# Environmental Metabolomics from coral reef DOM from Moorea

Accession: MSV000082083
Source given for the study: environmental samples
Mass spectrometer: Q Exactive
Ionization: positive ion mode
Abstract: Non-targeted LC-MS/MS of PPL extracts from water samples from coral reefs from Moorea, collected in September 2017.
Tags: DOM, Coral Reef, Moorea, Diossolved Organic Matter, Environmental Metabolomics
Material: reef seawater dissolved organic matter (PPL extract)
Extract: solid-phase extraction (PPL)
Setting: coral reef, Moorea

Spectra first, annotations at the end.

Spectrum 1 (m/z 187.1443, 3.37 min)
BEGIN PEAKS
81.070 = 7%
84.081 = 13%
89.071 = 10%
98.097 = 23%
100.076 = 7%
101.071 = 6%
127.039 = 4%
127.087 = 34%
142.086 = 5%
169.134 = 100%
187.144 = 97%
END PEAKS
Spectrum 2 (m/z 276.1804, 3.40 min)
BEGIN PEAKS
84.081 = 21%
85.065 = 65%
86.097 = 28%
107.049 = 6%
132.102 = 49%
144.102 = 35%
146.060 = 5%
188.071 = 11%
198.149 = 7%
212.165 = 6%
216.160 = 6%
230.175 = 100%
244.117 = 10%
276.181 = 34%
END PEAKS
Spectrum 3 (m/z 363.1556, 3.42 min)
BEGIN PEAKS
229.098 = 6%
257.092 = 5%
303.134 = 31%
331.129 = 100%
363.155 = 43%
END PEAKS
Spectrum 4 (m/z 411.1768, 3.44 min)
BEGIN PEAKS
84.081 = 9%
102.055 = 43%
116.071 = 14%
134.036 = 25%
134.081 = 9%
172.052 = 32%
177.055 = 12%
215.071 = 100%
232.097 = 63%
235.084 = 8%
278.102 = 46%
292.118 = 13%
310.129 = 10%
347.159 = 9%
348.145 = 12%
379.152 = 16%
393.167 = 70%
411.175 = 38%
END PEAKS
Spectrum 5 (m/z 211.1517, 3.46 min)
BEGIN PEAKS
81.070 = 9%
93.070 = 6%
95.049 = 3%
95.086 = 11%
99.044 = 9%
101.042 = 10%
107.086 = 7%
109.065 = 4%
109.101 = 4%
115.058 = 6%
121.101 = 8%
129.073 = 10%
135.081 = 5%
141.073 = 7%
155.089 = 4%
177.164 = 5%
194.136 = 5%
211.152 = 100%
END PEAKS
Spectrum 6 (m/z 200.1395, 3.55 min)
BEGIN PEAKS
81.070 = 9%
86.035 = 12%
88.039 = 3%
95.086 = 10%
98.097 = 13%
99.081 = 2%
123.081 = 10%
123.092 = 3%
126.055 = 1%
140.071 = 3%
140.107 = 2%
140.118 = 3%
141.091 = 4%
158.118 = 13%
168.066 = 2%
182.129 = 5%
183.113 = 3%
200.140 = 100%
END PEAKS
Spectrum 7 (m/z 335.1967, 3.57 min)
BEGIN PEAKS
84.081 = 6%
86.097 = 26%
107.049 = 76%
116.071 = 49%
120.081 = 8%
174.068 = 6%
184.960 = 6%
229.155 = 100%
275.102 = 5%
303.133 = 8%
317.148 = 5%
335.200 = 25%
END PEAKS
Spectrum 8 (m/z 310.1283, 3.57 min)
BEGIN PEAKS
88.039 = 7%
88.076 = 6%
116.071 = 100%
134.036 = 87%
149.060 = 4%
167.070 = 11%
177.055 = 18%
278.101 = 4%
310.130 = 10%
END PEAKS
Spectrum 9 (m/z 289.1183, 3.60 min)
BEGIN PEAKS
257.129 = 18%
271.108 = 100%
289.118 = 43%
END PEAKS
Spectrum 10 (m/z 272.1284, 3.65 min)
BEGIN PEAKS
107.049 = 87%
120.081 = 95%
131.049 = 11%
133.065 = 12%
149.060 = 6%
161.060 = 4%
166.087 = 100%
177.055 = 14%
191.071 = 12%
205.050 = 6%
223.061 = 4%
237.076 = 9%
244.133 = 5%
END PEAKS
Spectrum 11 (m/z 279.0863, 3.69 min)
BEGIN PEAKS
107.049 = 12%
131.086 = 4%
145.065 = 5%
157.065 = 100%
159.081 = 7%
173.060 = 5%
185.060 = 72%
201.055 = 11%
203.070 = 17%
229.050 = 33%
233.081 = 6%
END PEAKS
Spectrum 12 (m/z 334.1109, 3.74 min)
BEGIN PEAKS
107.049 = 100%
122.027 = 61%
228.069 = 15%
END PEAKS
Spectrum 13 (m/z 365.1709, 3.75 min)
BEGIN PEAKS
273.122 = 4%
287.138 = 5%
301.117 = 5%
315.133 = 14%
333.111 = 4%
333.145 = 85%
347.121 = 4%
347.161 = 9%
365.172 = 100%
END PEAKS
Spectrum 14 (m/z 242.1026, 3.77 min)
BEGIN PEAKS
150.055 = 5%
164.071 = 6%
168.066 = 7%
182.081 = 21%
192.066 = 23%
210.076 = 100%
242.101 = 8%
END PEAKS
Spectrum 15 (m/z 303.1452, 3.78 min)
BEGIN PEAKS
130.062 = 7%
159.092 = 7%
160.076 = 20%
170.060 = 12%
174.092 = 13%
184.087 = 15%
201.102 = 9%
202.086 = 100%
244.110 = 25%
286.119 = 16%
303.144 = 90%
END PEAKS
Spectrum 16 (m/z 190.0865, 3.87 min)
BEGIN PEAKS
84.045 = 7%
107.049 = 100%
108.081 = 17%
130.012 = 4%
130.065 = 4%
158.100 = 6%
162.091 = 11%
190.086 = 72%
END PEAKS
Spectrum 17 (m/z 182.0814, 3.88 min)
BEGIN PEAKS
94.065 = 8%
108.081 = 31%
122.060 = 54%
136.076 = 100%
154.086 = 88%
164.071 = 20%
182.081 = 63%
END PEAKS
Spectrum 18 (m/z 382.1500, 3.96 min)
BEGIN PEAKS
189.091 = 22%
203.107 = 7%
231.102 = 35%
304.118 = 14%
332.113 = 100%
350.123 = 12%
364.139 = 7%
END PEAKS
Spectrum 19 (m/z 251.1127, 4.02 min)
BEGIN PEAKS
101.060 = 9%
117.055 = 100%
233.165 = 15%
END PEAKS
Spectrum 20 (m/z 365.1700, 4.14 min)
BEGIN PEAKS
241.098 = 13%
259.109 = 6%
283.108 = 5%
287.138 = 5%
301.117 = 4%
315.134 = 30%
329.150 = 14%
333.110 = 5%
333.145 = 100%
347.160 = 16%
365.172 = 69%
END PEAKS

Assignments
1 (187.1443): Ion formula C9H19N2O2+; adduct and structure open.
Peaks: 187.144: C9H19N2O2+ precursor; 169.134: C9H17N2O+; 142.086: C7H12NO2+; 127.087: C6H11N2O+; 101.071: C4H9N2O+; 100.076: C5H10NO+; 98.097: C6H12N+; 89.071: C3H9N2O+; 84.081: C5H10N+; 81.070: C6H9+
2 (276.1804): Ion formula C13H26NO5+; adduct and structure open.
Peaks: 276.181: C13H26NO5+ precursor; 230.175: C12H24NO3+; 216.160: C11H22NO3+; 212.165: C12H22NO2+; 198.149: C11H20NO2+; 146.060: C9H8NO+; 144.102: C7H14NO2+; 132.102: C6H14NO2+; 107.049: C7H7O+; 86.097: C5H12N+; 85.065: C5H9O+; 84.081: C5H10N+
3 (363.1556): Ion C18H23N2O6+, likely [M+H]+ of C18H22N2O6; structure open. Confidence 0.98.
Peaks: 363.155: C18H23N2O6+ precursor; 331.129: C17H19N2O5+; 303.134: C16H19N2O4+; 257.092: C14H13N2O3+; 229.098: C13H13N2O2+
4 (411.1768): C19H27N2O8+ fits the precursor and fragments; [M+H]+ of C19H26N2O8. Structure not assigned.
Peaks: 411.175: C19H27N2O8+ precursor; 393.167: C19H25N2O7+; 348.145: C18H22NO6+; 347.159: C18H23N2O5+; 310.129: C15H20NO6+; 292.118: C15H18NO5+; 278.102: C14H16NO5+; 232.097: C13H14NO3+; 215.071: C13H11O3+; 177.055: C10H9O3+; 172.052: C11H8O2+•; 134.081: C5H12NO3+; 134.036: C8H6O2+•; 116.071: C5H10NO2+; 102.055: C4H8NO2+; 84.081: C5H10N+
5 (211.1517): Ion formula C13H23S+; adduct and structure open.
Peaks: 211.152: C13H23S+ precursor; 177.164: C13H21+; 155.089: C9H15S+; 141.073: C8H13S+; 129.073: C7H13S+; 121.101: C9H13+; 115.058: C6H11S+; 109.101: C8H13+; 107.086: C8H11+; 101.042: C5H9S+; 95.086: C7H11+; 93.070: C7H9+; 81.070: C6H9+
6 (200.1395): Ion C9H18N3O2+, likely [M+H]+ of C9H17N3O2; structure open. Confidence 0.94.
Peaks: 200.140: C9H18N3O2+ precursor; 183.113: C9H15N2O2+; 182.129: C9H16N3O+; 158.118: C8H16NO2+; 141.091: C8H13O2+; 140.118: C7H14N3+; 140.107: C8H14NO+; 140.071: C7H10NO2+; 126.055: C6H8NO2+; 123.092: C7H11N2+; 123.081: C8H11O+; 99.081: C6H11O+; 98.097: C6H12N+; 95.086: C7H11+; 81.070: C6H9+
7 (335.1967): Ion C18H27N2O4+, likely [M+H]+ of C18H26N2O4; structure open. Class: Carboxylic acids and derivatives.
Peaks: 335.200: C18H27N2O4+ precursor; 229.155: C11H21N2O3+; 120.081: C8H10N+; 116.071: C5H10NO2+; 107.049: C7H7O+; 86.097: C5H12N+; 84.081: C5H10N+
8 (310.1283): Ion C15H20NO6+, likely [M+H]+ of C15H19NO6; structure open.
Peaks: 310.130: C15H20NO6+ precursor; 177.055: C10H9O3+; 167.070: C9H11O3+; 149.060: C9H9O2+; 134.036: C8H6O2+•; 116.071: C5H10NO2+; 88.076: C4H10NO+; 88.039: C3H6NO2+
9 (289.1183): Ion formula C15H17N2O4+; adduct and structure open. Confidence 1.00.
Peaks: 289.118: C15H17N2O4+ precursor; 271.108: C15H15N2O3+
10 (272.1284): Level 3: C16H17NO3 | [M+H]+ | O=C(O)C(Cc1ccccc1)NCc1ccccc1O or isomer.
Peaks: 166.087: C9H12NO2+; 149.060: C9H9O2+; 131.049: C9H7O+; 120.081: C8H10N+; 107.049: C7H7O+
11 (279.0863): Ion C14H15O6+, likely [M+H]+ of C14H14O6; structure open.
Peaks: 233.081: C13H13O4+; 229.050: C13H9O4+; 203.070: C12H11O3+; 201.055: C12H9O3+; 185.060: C12H9O2+; 173.060: C11H9O2+; 159.081: C11H11O+; 157.065: C11H9O+; 145.065: C10H9O+; 131.086: C10H11+; 107.049: C7H7O+
12 (334.1109): Ion C17H20NO4S+, likely [M+H]+ of C17H19NO4S; structure open.
Peaks: 228.069: C10H14NO3S+; 122.027: C3H8NO2S+; 107.049: C7H7O+
13 (365.1709): Ion formula C18H25N2O6+; adduct and structure open. Confidence 0.91.
Peaks: 365.172: C18H25N2O6+ precursor; 347.161: C18H23N2O5+; 333.145: C17H21N2O5+; 315.133: C17H19N2O4+
14 (242.1026): Ion formula C11H16NO5+; adduct and structure open. Confidence 1.00.
Peaks: 242.101: C11H16NO5+ precursor; 210.076: C10H12NO4+; 192.066: C10H10NO3+; 182.081: C9H12NO3+; 168.066: C8H10NO3+; 164.071: C9H10NO2+; 150.055: C8H8NO2+
15 (303.1452): Level 4: C15H18N4O3 | [M+H]+.
Peaks: 303.144: C15H19N4O3+ precursor; 286.119: C15H16N3O3+; 202.086: C12H12NO2+; 201.102: C12H13N2O+; 184.087: C11H10N3+; 174.092: C11H12NO+; 170.060: C11H8NO+; 160.076: C10H10NO+; 159.092: C10H11N2+; 130.062: C4H8N3O2+
16 (190.0865): Ion C11H12NO2+, likely [M+H]+ of C11H11NO2; structure open. Confidence 0.96.
Peaks: 190.086: C11H12NO2+ precursor; 162.091: C10H12NO+; 130.065: C9H8N+; 108.081: C7H10N+; 107.049: C7H7O+; 84.045: C4H6NO+
17 (182.0814): Ion formula C9H12NO3+; adduct and structure open.
Peaks: 182.081: C9H12NO3+ precursor; 164.071: C9H10NO2+; 154.086: C8H12NO2+; 136.076: C8H10NO+; 122.060: C7H8NO+; 108.081: C7H10N+; 94.065: C6H8N+
18 (382.1500): Ion formula C18H24NO8+; adduct and structure open.
Peaks: 364.139: C18H22NO7+; 350.123: C17H20NO7+; 332.113: C17H18NO6+; 304.118: C16H18NO5+; 231.102: C14H15O3+; 203.107: C13H15O2+; 189.091: C12H13O2+
19 (251.1127): Ion formula C10H19O7+; adduct and structure open. This ion alone may not settle the call. Confidence 0.93.
Peaks: 117.055: C5H9O3+; 101.060: C5H9O2+
20 (365.1700): Ion formula C18H25N2O6+; adduct and structure open.
Peaks: 365.172: C18H25N2O6+ precursor; 347.160: C18H23N2O5+; 333.145: C17H21N2O5+; 329.150: C18H21N2O4+; 315.134: C17H19N2O4+; 283.108: C16H15N2O3+; 259.109: C14H15N2O3+
